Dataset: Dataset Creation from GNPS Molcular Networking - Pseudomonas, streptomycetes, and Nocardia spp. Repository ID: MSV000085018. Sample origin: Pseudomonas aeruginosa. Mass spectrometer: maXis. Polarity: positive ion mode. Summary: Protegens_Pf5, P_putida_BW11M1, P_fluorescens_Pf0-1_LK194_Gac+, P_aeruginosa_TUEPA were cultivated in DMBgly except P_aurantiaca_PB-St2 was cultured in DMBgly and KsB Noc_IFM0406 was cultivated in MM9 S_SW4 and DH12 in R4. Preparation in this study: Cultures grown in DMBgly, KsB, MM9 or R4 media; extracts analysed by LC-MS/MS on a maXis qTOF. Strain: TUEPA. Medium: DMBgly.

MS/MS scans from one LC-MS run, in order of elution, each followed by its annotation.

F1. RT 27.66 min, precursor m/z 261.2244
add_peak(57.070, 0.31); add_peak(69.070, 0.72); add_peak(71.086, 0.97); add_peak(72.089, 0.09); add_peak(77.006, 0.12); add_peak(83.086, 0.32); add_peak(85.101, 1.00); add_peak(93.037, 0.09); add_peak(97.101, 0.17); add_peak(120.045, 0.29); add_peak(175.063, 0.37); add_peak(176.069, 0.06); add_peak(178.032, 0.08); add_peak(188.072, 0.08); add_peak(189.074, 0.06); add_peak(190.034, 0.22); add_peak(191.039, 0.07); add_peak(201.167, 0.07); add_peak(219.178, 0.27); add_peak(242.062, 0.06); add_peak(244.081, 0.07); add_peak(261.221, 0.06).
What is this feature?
C15H33OS+; most likely C15H32OS as [M+H]+. No structure assigned. Confidence 0.93.
Chance of each structure for C15H32OS [M+H]+: 1-propylsulfinyldodecane, CCCCCCCCCCCCS(=O)CCC 21%; none of these 79%
Annotated peaks: 219.178 C12H27OS+; 201.167 C12H25S+; 97.101 C7H13+; 93.037 C3H9OS+; 85.101 C6H13+; 83.086 C6H11+; 77.006 C2H5OS+; 71.086 C5H11+; 69.070 C5H9+; 57.070 C4H9+

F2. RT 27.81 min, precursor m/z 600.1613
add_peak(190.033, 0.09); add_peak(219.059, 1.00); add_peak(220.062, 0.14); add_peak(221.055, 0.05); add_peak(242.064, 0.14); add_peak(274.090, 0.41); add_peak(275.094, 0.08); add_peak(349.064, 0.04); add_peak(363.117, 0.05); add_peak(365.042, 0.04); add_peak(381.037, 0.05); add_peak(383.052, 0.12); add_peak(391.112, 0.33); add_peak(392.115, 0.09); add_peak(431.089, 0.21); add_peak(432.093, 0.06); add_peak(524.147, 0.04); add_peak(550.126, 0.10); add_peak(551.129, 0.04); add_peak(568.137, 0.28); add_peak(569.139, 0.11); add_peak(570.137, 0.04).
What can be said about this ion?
Not annotated.

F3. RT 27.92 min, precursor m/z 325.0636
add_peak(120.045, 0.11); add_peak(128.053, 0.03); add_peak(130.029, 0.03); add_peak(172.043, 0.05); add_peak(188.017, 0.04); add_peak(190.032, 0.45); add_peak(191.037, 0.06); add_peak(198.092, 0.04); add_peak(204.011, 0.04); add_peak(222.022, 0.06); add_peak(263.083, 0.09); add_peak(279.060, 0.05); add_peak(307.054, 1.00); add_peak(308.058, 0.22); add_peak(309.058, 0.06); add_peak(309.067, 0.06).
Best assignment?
C17H13N2O3S+; most likely C17H12N2O3S as [M+H]+. No structure assigned. Confidence 0.73.
Chance of each structure for C17H12N2O3S [M+H]+: O=C(O)c1ccccc1N=Cc1csc(-c2ccccc2O)n1 (in silico) 12%; none of these 88%
Annotated peaks: 307.054 C17H11N2O2S+; 279.060 C16H11N2OS+; 263.083 C16H11N2O2+; 222.022 C10H8NO3S+; 120.045 C7H6NO+

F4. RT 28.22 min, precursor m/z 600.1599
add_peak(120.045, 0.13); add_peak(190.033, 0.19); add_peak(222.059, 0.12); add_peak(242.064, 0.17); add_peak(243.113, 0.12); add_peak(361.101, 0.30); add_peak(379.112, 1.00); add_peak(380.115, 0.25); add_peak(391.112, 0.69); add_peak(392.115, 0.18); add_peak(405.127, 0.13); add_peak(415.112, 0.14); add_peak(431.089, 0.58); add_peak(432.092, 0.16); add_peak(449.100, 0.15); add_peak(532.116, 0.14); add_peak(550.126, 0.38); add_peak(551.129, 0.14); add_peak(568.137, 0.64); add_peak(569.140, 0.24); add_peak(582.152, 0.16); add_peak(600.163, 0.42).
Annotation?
Best formula C30H20F3N7O4 as [M+H]+; not identified further.
Annotated peaks: 600.163 C30H21F3N7O4+ precursor; 582.152 C30H19F3N7O3+; 568.137 C29H17F3N7O3+; 550.126 C29H15F3N7O2+; 532.116 C29H13F3N7O+; 243.113 C14H15N2O2+; 222.059 C9H6F2N5+; 120.045 C7H6NO+

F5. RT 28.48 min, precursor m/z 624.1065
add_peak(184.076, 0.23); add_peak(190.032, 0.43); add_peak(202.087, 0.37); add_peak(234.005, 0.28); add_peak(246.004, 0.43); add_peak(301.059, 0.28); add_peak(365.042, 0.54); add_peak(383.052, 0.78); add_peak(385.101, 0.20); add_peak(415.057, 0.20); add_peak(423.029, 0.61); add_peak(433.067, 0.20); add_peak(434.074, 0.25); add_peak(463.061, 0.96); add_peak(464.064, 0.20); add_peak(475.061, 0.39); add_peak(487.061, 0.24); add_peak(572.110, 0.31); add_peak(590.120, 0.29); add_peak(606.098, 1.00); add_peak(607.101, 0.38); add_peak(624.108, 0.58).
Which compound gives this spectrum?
Level 4: C25H18FN9O8S | [M+H]+.
Annotated peaks: 624.108 C25H19FN9O8S+ precursor; 606.098 C25H17FN9O7S+; 590.120 C25H17FN9O8+

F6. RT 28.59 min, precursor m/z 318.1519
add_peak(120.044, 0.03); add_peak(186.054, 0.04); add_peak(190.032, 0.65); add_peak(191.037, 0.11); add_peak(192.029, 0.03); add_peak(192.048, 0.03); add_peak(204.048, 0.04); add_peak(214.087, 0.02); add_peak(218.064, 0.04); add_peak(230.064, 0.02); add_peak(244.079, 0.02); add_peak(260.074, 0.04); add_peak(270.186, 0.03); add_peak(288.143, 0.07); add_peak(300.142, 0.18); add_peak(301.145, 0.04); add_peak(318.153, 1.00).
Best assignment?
The ion is C18H24NO2S+. Confidence 0.93.
Annotated peaks: 318.153 C18H24NO2S+ precursor; 300.142 C18H22NOS+; 288.143 C17H22NOS+; 270.186 C18H24NO+; 260.074 C14H14NO2S+; 218.064 C12H12NOS+; 204.048 C11H10NOS+; 192.048 C10H10NOS+; 186.054 C11H8NO2+; 120.044 C7H6NO+

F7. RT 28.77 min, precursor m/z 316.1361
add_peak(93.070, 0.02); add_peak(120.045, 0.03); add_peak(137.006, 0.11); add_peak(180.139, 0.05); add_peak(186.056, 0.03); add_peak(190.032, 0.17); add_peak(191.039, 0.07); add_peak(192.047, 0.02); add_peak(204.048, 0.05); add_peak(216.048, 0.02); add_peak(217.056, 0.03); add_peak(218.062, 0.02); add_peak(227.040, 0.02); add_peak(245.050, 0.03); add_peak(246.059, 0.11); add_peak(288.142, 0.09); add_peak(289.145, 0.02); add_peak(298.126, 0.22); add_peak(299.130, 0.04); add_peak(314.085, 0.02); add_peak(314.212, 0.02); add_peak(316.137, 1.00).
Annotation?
C18H22NO2S+; most likely C18H21NO2S as [M+H]+. No structure assigned. Confidence 0.95.
Annotated peaks: 316.137 C18H22NO2S+ precursor; 298.126 C18H20NOS+; 288.142 C17H22NOS+; 246.059 C13H12NO2S+; 245.050 C13H11NO2S+•; 217.056 C12H11NOS+•; 216.048 C12H10NOS+; 204.048 C11H10NOS+; 191.039 C10H9NOS+•; 186.056 C11H8NO2+; 180.139 C11H18NO+; 137.006 C7H5OS+; 120.045 C7H6NO+; 93.070 C7H9+

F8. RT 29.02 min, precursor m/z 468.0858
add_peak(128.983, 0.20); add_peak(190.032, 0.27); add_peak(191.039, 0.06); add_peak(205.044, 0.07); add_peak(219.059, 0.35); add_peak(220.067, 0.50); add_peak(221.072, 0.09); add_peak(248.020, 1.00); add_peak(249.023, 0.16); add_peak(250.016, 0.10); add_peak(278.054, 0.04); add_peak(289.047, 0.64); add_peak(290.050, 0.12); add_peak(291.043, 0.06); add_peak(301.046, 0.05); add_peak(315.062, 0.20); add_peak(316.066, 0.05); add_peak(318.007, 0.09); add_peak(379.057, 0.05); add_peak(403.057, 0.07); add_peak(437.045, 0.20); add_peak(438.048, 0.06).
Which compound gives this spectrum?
C23H22N3O2S3+; most likely C23H21N3O2S3 as [M+H]+. No structure assigned. Confidence 0.99.
Annotated peaks: 437.045 C22H17N2O2S3+; 403.057 C22H15N2O2S2+; 379.057 C20H15N2O2S2+; 318.007 C15H12NOS3+; 315.062 C16H15N2OS2+; 301.046 C15H13N2OS2+; 289.047 C14H13N2OS2+; 248.020 C12H10NOS2+; 220.067 C11H12N2OS+•; 219.059 C11H11N2OS+; 205.044 C10H9N2OS+; 128.983 C5H5S2+

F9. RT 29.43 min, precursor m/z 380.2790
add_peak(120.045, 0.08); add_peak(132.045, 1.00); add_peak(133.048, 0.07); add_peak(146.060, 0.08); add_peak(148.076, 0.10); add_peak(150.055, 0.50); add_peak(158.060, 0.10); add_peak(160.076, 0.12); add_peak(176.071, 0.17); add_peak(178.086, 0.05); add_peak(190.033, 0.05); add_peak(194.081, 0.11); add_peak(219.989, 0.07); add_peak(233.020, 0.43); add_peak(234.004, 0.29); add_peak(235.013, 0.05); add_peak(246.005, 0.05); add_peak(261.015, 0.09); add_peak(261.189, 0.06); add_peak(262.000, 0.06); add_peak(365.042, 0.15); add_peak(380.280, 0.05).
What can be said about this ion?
C22H38NO4+; most likely C22H37NO4 as [M+H]+. No structure assigned. Class: Benzene and substituted derivatives. Confidence 0.98.
Chance of each structure for C22H37NO4 [M+H]+: CCCCCCCCCCCCOCC(O)CNc1ccccc1C(=O)O (in silico) 16%; none of these 84%
Annotated peaks: 380.280 C22H38NO4+ precursor; 194.081 C10H12NO3+; 178.086 C10H12NO2+; 176.071 C10H10NO2+; 160.076 C10H10NO+; 158.060 C10H8NO+; 150.055 C8H8NO2+; 148.076 C9H10NO+; 146.060 C9H8NO+; 132.045 C8H6NO+; 120.045 C7H6NO+

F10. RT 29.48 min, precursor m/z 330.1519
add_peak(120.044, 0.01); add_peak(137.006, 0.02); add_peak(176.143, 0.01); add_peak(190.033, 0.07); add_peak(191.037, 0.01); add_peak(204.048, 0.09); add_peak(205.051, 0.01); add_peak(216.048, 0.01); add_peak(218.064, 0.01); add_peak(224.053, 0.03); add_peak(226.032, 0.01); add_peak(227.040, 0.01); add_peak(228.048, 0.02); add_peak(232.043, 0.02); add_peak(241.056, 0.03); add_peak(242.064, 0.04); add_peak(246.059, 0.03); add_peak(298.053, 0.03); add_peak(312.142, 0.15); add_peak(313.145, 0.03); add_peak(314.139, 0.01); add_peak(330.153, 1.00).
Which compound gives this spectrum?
C19H24NO2S+; most likely C19H23NO2S as [M+H]+. No structure assigned. Class: Azoles. Confidence 0.97.
Annotated peaks: 330.153 C19H24NO2S+ precursor; 312.142 C19H22NOS+; 246.059 C13H12NO2S+; 242.064 C14H12NOS+; 241.056 C14H11NOS+•; 232.043 C12H10NO2S+; 228.048 C13H10NOS+; 218.064 C12H12NOS+; 216.048 C12H10NOS+; 204.048 C11H10NOS+; 176.143 C12H18N+; 137.006 C7H5OS+; 120.044 C7H6NO+

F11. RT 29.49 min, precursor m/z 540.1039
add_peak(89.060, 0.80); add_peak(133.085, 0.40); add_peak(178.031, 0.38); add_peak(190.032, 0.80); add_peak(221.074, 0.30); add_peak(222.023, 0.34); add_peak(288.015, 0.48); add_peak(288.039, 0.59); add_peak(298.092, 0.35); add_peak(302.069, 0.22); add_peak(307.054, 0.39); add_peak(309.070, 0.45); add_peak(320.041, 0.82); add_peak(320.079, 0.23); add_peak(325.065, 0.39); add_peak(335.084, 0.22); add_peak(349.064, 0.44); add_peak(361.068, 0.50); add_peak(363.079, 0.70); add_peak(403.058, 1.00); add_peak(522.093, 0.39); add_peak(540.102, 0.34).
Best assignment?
Formula C15H16F3N9O10 ([M+H]+), rings plus double bonds: 11. No structure assigned.
Annotated peaks: 540.102 C15H17F3N9O10+ precursor; 522.093 C15H15F3N9O9+; 178.031 C6H6F2NO3+; 89.060 C4H9O2+

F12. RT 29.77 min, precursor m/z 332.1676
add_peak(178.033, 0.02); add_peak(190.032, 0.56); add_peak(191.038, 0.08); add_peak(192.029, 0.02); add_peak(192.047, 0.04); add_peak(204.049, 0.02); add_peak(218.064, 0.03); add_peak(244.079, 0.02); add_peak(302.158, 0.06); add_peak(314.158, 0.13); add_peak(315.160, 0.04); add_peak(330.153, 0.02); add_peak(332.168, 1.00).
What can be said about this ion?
C19H26NO2S+ fits the precursor and fragments; [M+H]+ of C19H25NO2S. Structure not assigned.
Annotated peaks: 332.168 C19H26NO2S+ precursor; 314.158 C19H24NOS+; 302.158 C18H24NOS+; 218.064 C12H12NOS+; 192.047 C10H10NOS+
